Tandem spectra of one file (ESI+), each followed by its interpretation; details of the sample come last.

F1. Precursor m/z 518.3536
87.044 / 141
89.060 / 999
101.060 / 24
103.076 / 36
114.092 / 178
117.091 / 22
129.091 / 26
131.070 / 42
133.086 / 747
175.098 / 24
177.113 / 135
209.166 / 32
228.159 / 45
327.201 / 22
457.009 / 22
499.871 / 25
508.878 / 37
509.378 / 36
C23H52NO11+; most likely C23H48O11 as [M+NH4]+. No structure assigned. Class: Organooxygen compounds. (p = 0.94). Eluted at 5.3 min.

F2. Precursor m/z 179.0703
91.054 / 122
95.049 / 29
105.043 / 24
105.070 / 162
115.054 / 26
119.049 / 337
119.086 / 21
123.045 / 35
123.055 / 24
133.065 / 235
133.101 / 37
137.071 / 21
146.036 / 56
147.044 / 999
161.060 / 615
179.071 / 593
Fragments: 161.060 C10H9O2+, 147.044 C9H7O2+. [M+H]+, C10H10O3, COc1cc(C=CC=O)ccc1O, Coniferyl aldehyde [level 2]. Belongs to Benzenoids > Phenols. Eluted at 5.4 min.

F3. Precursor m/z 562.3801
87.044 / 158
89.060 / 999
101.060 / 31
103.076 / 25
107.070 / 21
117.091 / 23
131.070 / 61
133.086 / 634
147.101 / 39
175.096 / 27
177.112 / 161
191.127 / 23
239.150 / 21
C25H56NO12+; most likely C25H52O12 as [M+NH4]+. No structure assigned. Class: Organooxygen compounds. (p = 0.98). Eluted at 5.4 min.
Candidates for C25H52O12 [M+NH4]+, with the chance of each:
- 0.06 CC(C)OCCOCCOCCOCCOCCOCCOCCOCCOCCOCCOCCO
- 0.05 CCOCCOCCOCCOCCOCCOCCOCCOCCOCCOCCOCCOC
- 0.04 CC(COCCOCCOCCOCCOCCO)OCC(C)OCC(C)OCCOCCOCCO (in silico)
- 0.85 other

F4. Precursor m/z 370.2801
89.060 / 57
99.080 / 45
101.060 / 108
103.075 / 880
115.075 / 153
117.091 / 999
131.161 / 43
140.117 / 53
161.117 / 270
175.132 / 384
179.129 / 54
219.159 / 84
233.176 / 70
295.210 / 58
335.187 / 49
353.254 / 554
C17H40NO7+; most likely C17H36O7 as [M+NH4]+. No structure assigned. Class: Organooxygen compounds. (p = 0.97). Eluted at 5.8 min.
Candidates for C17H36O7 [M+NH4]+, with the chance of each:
- 0.07 CC(O)COC(C)COC(C)COC(C)COC(C)COCCO (in silico)
- 0.03 OCCCOCCCOCCCOCCCOCCOCCCO (in silico)
- 0.90 other

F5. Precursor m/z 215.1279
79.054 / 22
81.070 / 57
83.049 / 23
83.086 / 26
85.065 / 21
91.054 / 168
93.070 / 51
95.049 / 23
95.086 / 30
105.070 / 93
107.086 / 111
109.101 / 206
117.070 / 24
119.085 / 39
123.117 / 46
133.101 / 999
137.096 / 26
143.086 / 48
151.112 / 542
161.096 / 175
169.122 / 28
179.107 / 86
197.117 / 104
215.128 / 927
Level 3: C11H18O4 | [M+H]+ | 2-Undecenedioic acid or isomer | O=C(O)C=CCCCCCCCC(=O)O. Belongs to Lipids and lipid-like molecules > Fatty Acyls. Eluted at 6.1 min.

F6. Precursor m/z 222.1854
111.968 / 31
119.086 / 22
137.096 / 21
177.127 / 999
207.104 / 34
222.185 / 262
Ion formula C14H24NO+; adduct and structure open. (p = 0.99). Eluted at 6.1 min.

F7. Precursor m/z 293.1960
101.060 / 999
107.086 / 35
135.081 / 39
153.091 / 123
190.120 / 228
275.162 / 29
C14H29O6+; most likely C14H28O6 as [M+H]+. No structure assigned. (p = 0.93). Eluted at 6.2 min.
Candidates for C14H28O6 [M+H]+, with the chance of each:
- 0.05 CCC(=O)OCCOCCOCCOCCOC(C)C (in silico)
- 0.04 CC(=O)OCC(C)OCC(C)OCC(C)OCC(C)O (in silico)
- 0.03 CC(=O)OC(C)COC(C)COC(C)COC(C)CO (in silico)
- 0.88 other

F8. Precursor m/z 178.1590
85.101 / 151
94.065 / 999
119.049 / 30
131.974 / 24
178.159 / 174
C12H20N+; most likely C12H19N as [M+H]+. No structure assigned. Class: Organonitrogen compounds. (p = 0.98). Eluted at 6.4 min.

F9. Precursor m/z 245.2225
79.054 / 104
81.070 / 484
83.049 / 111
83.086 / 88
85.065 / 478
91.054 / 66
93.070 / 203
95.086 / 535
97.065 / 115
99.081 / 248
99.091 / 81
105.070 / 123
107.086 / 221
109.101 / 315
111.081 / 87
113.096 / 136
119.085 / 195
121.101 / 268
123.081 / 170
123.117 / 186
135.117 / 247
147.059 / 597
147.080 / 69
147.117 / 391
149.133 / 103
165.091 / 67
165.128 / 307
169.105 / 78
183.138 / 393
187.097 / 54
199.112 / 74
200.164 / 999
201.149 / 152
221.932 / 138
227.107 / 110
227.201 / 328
Ion formula C13H29N2O2+; adduct and structure open. This ion alone may not settle the call. (p = 0.94). Eluted at 6.5 min.

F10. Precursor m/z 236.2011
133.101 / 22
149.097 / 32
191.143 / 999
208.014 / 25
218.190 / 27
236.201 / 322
Ion formula C15H26NO+; adduct and structure open. (p = 1.00). Eluted at 6.8 min.

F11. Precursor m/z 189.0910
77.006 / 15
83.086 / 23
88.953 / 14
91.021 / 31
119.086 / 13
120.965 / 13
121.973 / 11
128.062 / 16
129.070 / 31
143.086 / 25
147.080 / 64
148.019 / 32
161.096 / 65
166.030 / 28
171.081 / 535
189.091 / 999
Ion formula C12H13O2+; adduct and structure open. (p = 1.00). Eluted at 6.8 min.

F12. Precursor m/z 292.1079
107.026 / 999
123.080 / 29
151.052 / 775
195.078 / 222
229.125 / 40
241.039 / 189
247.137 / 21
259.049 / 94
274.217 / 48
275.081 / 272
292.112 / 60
No annotation. Eluted at 6.9 min.

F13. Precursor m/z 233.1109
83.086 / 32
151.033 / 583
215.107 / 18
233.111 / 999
Assigned ions: 151.033 C7H7N2S+, 83.086 C6H11+. C13H17N2S+; most likely C13H16N2S as [M+H]+. No structure assigned. (p = 0.96). Eluted at 7.1 min.
Candidates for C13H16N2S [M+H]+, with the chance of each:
- 0.33 N-Cyclohexyl-1,3-benzothiazol-2-amine, c1ccc2sc(NC3CCCCC3)nc2c1
- 0.67 other

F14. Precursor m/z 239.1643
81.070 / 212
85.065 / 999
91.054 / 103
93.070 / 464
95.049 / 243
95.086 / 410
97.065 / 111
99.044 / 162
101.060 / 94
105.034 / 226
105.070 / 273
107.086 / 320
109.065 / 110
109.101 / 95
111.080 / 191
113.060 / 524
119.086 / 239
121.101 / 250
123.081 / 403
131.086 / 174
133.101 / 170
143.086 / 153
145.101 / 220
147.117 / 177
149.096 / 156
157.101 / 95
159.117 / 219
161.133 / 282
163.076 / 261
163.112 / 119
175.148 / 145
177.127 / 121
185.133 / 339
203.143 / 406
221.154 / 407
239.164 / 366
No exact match. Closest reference: 7-methylidene-10-oxo-4-propan-2-ylundec-5-enoic acid, C=C(C=CC(CCC(=O)O)C(C)C)CCC(C)=O ([M+H]+ 253.1798), shifted by -14.0157 (-CH2). 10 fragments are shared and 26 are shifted. Ion C14H23O3+, neutral C14H22O3. Suggests one CH2 fewer (demethylated form or lower homolog). The formula is firmer than the structure. Eluted at 7.3 min.

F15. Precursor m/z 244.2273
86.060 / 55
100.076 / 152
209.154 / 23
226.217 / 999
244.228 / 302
C14H30NO2+; most likely C14H29NO2 as [M+H]+. No structure assigned. (p = 0.95). Eluted at 7.4 min.

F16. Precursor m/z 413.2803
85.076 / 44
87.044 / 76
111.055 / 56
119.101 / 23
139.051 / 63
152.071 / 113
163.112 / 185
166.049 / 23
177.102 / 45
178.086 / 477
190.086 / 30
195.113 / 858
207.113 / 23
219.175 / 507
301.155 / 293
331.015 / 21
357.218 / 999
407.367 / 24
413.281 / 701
C25H37N2O3+; most likely C25H36N2O3 as [M+H]+. No structure assigned. (p = 0.96). Eluted at 7.8 min.

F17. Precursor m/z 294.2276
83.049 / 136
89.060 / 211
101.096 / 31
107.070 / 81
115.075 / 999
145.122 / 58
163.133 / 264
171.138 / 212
Assigned ions: 163.133 C8H19O3+, 145.122 C8H17O2+, 115.075 C6H11O2+, 107.070 C4H11O3+, 89.060 C4H9O2+, 83.049 C5H7O+. Tentative composition C14H32NO5+. (p = 0.77). Eluted at 7.9 min.

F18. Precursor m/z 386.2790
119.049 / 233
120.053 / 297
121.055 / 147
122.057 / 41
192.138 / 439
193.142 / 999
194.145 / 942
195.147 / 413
Not annotated. Eluted at 8.0 min.

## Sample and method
Source given for the study: environmental samples
MS platform: Q Exactive
Study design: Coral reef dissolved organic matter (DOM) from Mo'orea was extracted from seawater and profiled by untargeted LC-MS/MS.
Material: seawater DOM (PPL extract)
Setting: coral reef, Mo'orea
Method: Q Exactive LC-MS/MS, PPL extract
Title: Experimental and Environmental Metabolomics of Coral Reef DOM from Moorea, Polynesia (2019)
